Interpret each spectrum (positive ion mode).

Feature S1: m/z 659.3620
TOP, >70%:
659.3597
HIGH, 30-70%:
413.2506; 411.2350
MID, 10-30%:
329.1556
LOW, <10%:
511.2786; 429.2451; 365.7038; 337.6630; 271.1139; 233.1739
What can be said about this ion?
Not annotated. It comes off at 301 s.

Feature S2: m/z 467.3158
TOP, >70%:
467.3146 [C30H43O4+ (precursor)]; 421.3098 [C29H41O2+ (CH2O2 lost)]
HIGH, 30-70%:
449.3052 [C30H41O3+ (H2O lost)]; 403.2982; 257.1904 [C18H25O+]; 217.1587 [C15H21O+]
MID, 10-30%:
187.1484 [C14H19+]; 175.1480 [C13H19+]; 147.1167 [C11H15+]; 119.0856 [C9H11+]
Which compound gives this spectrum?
Composition C30H43O4+; not identified further. Estimated probability 1.00. It comes off at 307 s.

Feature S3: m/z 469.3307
TOP, >70%:
469.3322 [C30H45O4+ (precursor)]; 423.3260; 219.1740 [C15H23O+]
HIGH, 30-70%:
451.3222 [C30H43O3+ (H2O lost)]; 405.3143 [C29H41O+ (CH2O2 + H2O lost)]; 205.1581; 201.1635 [C15H21+]; 191.1429 [C13H19O+]; 189.1635 [C14H21+]; 119.0857 [C9H11+]
What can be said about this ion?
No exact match. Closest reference: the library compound, C=C(C)C1CCC2(C(=O)O)CCC3(C)C(CCC4C5(C)CCC(=O)C(C)(C)C5C(O)CC43C)C12 ([M+H]+ 471.3469), shifted by -2.0157 (-H2). 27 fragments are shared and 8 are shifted. Likely C30H44O4, observed as [M+H]+. Treat the relationship as a lead only. It comes off at 320 s.

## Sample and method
Organism or sample type: Aucuba japonica
Mass spectrometer: Orbitrap Fusion
Material: stem
Setting: botanical garden, adult live plants
Dataset: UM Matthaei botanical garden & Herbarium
Tags: Plant peptides
Accession: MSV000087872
